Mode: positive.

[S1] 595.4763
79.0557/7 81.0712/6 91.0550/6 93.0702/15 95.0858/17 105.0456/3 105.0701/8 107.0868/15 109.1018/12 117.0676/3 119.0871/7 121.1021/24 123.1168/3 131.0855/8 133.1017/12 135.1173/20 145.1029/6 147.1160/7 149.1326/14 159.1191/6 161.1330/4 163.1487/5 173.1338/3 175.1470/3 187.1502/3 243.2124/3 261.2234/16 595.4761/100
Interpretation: Lipid DG 36:6 (C39H64O5, [M+H-H2O]+), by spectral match. Eluted at 653 s.
Peak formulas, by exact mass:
  595.4761: precursor
  261.2234: C18H29O+
  187.1502: C14H19+
  175.1470: C13H19+
  173.1338: C13H17+
  163.1487: C12H19+
  161.1330: C12H17+
  149.1326: C11H17+
  147.1160: C11H15+
  145.1029: C11H13+
  135.1173: C10H15+
  133.1017: C10H13+
  131.0855: C10H11+
  123.1168: C9H15+
  121.1021: C9H13+
  119.0871: C9H11+
  109.1018: C8H13+
  107.0868: C8H11+
  105.0701: C8H9+
  95.0858: C7H11+
  93.0702: C7H9+
  91.0550: C7H7+
  81.0712: C6H9+
  79.0557: C6H7+

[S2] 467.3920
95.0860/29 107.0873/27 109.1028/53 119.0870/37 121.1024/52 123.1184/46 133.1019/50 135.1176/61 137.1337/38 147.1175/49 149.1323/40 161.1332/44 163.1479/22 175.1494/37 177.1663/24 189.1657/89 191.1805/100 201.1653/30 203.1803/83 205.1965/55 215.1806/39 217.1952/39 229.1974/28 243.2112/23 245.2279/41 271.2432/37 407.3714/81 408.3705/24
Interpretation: Composition C32H51O2+; not identified further. Estimated probability 1.00. Eluted at 673 s.
Peak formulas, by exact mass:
  407.3714: C30H47+ (loss of C2H4O2)
  271.2432: C20H31+
  245.2279: C18H29+
  243.2112: C18H27+
  229.1974: C17H25+
  217.1952: C16H25+
  215.1806: C16H23+
  205.1965: C15H25+
  203.1803: C15H23+
  201.1653: C15H21+
  191.1805: C14H23+
  189.1657: C14H21+
  175.1494: C13H19+
  163.1479: C12H19+
  161.1332: C12H17+
  149.1323: C11H17+
  147.1175: C11H15+
  137.1337: C10H17+
  135.1176: C10H15+
  133.1019: C10H13+
  123.1184: C9H15+
  121.1024: C9H13+
  119.0870: C9H11+
  109.1028: C8H13+
  107.0873: C8H11+
  95.0860: C7H11+

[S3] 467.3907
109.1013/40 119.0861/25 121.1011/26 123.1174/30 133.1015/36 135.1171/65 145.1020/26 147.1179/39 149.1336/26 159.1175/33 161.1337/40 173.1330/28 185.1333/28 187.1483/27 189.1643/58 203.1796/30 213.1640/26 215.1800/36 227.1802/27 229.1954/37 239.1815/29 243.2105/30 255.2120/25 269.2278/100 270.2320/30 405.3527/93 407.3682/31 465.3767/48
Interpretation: Composition C32H51O2+; not identified further. Estimated probability 0.95. Eluted at 601 s.
Peak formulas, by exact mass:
  407.3682: C30H47+ (loss of C2H4O2)
  405.3527: C30H45+ (loss of C2H6O2)
  269.2278: C20H29+
  255.2120: C19H27+
  243.2105: C18H27+
  239.1815: C18H23+
  229.1954: C17H25+
  227.1802: C17H23+
  215.1800: C16H23+
  213.1640: C16H21+
  203.1796: C15H23+
  189.1643: C14H21+
  187.1483: C14H19+
  185.1333: C14H17+
  173.1330: C13H17+
  161.1337: C12H17+
  159.1175: C12H15+
  149.1336: C11H17+
  147.1179: C11H15+
  145.1020: C11H13+
  135.1171: C10H15+
  133.1015: C10H13+
  123.1174: C9H15+
  121.1011: C9H13+
  119.0861: C9H11+
  109.1013: C8H13+

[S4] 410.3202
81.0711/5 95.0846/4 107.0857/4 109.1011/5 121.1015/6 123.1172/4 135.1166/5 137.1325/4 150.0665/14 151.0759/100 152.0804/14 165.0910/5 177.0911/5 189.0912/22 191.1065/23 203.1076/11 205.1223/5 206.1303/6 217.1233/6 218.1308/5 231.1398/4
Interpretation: Precursor ion composition C28H42O2+; no structure assigned. Eluted at 593 s.
Peak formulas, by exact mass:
  231.1398: C15H19O2+
  217.1233: C14H17O2+
  205.1223: C13H17O2+
  203.1076: C13H15O2+
  191.1065: C12H15O2+
  189.0912: C12H13O2+
  177.0911: C11H13O2+
  165.0910: C10H13O2+
  151.0759: C9H11O2+
  137.1325: C10H17+
  135.1166: C10H15+
  123.1172: C9H15+
  121.1015: C9H13+
  109.1011: C8H13+
  107.0857: C8H11+
  95.0846: C7H11+
  81.0711: C6H9+

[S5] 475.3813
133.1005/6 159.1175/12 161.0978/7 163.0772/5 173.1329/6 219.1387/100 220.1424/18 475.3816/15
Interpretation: Composition C30H51O4+; not identified further. Estimated probability 0.96. Eluted at 636 s.
Peak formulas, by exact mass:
  475.3816: precursor
  219.1387: C14H19O2+
  173.1329: C13H17+
  163.0772: C10H11O2+
  161.0978: C11H13O+
  159.1175: C12H15+
  133.1005: C10H13+

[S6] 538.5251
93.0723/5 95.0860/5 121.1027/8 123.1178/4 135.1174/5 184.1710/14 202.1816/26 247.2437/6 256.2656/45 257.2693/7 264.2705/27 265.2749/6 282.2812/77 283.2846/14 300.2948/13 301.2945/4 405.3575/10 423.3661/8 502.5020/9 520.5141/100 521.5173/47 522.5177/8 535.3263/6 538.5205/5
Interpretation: Ion C34H68NO3+, likely [M+H]+ of C34H67NO3; structure open. Estimated probability 0.90. Eluted at 670 s.
Peak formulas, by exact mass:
  538.5205: precursor
  520.5141: C34H66NO2+ (loss of H2O)
  502.5020: C34H64NO+ (loss of 2 H2O)
  282.2812: C18H36NO+
  264.2705: C18H34N+
  256.2656: C16H34NO+
  247.2437: C18H31+
  202.1816: C11H24NO2+
  184.1710: C11H22NO+
  135.1174: C10H15+
  123.1178: C9H15+
  121.1027: C9H13+
  95.0860: C7H11+

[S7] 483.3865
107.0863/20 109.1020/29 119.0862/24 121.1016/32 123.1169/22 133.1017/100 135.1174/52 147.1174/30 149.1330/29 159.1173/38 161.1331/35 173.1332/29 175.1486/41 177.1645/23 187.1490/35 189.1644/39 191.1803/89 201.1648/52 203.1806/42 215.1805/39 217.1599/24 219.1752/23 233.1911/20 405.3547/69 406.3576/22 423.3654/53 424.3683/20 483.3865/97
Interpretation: Ion C32H51O3+, likely [M+H]+ of C32H50O3; structure open. Estimated probability 0.80. Eluted at 586 s.
Peak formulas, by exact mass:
  483.3865: precursor
  423.3654: C30H47O+ (loss of C2H4O2)
  405.3547: C30H45+ (loss of C2H6O3)
  233.1911: C16H25O+
  219.1752: C15H23O+
  217.1599: C15H21O+
  215.1805: C16H23+
  203.1806: C15H23+
  201.1648: C15H21+
  191.1803: C14H23+
  189.1644: C14H21+
  187.1490: C14H19+
  177.1645: C13H21+
  175.1486: C13H19+
  173.1332: C13H17+
  161.1331: C12H17+
  159.1173: C12H15+
  149.1330: C11H17+
  147.1174: C11H15+
  135.1174: C10H15+
  133.1017: C10H13+
  123.1169: C9H15+
  121.1016: C9H13+
  119.0862: C9H11+
  109.1020: C8H13+
  107.0863: C8H11+

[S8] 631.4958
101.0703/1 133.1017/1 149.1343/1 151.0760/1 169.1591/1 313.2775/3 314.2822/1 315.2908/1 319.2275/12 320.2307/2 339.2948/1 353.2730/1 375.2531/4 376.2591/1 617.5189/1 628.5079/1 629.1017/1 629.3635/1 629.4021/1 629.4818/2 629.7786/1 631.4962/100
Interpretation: Ion C37H68NaO6+, likely [M+Na]+ of C37H68O6; structure open. Estimated probability 0.96. Eluted at 668 s.
Peak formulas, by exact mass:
  631.4962: precursor
  375.2531: C21H36NaO4+
  353.2730: C21H37O4+
  315.2908: C19H39O3+
  313.2775: C19H37O3+
  169.1591: C11H21O+
  151.0760: C9H11O2+
  149.1343: C11H17+
  133.1017: C10H13+

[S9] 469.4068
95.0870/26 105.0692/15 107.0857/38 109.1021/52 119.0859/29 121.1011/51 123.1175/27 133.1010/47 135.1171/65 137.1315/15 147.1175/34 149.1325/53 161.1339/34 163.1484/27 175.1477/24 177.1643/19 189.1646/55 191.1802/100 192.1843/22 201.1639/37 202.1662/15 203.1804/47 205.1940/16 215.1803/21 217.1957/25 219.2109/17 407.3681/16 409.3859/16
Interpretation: Ion C32H53O2+, likely [M+H]+ of C32H52O2; structure open. Estimated probability 0.72. Eluted at 604 s.
Peak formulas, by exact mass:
  409.3859: C30H49+ (loss of C2H4O2)
  407.3681: C30H47+ (loss of C2H6O2)
  219.2109: C16H27+
  217.1957: C16H25+
  215.1803: C16H23+
  205.1940: C15H25+
  203.1804: C15H23+
  201.1639: C15H21+
  191.1802: C14H23+
  189.1646: C14H21+
  177.1643: C13H21+
  175.1477: C13H19+
  163.1484: C12H19+
  161.1339: C12H17+
  149.1325: C11H17+
  147.1175: C11H15+
  137.1315: C10H17+
  135.1171: C10H15+
  133.1010: C10H13+
  123.1175: C9H15+
  121.1011: C9H13+
  119.0859: C9H11+
  109.1021: C8H13+
  107.0857: C8H11+
  105.0692: C8H9+
  95.0870: C7H11+

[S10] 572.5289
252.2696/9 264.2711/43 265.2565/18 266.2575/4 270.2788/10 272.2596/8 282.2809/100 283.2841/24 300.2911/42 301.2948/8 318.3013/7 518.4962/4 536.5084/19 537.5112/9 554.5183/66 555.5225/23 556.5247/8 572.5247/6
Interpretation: Ion C34H70NO5+, likely [M+H]+ of C34H69NO5; structure open. Likely class: Sphingolipids. Estimated probability 0.97. Eluted at 641 s.
Peak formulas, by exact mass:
  572.5247: precursor
  554.5183: C34H68NO4+ (loss of H2O)
  536.5084: C34H66NO3+ (loss of 2 H2O)
  518.4962: C34H64NO2+ (loss of 3 H2O)
  318.3013: C18H40NO3+
  300.2911: C18H38NO2+
  282.2809: C18H36NO+
  272.2596: C16H34NO2+
  270.2788: C17H36NO+
  264.2711: C18H34N+
  252.2696: C17H34N+

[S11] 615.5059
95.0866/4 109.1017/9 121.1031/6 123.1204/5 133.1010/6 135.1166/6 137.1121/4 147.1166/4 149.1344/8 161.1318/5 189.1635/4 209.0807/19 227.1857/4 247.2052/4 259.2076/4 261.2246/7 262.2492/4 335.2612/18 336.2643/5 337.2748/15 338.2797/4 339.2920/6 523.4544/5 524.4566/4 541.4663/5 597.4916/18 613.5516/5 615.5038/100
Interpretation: Ion C39H67O5+, likely [M+H]+ of C39H66O5; structure open. Estimated probability 0.92. Eluted at 674 s.
Peak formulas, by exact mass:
  615.5038: precursor
  597.4916: C39H65O4+ (loss of H2O)
  541.4663: C36H61O3+ (loss of C3H6O2)
  523.4544: C36H59O2+ (loss of C3H8O3)
  339.2920: C21H39O3+
  337.2748: C21H37O3+
  335.2612: C21H35O3+
  259.2076: C18H27O+
  247.2052: C17H27O+
  209.0807: C11H13O4+
  189.1635: C14H21+
  161.1318: C12H17+
  147.1166: C11H15+
  135.1166: C10H15+
  133.1010: C10H13+
  109.1017: C8H13+
  95.0866: C7H11+

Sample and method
Source given for the study: food metagenome
MS platform: maXis
Sample: material: food; method: C18 reverse phase, positive ESI, maXis Impact HD
Dataset: GFOP - Food - Plate1-26;28
Repository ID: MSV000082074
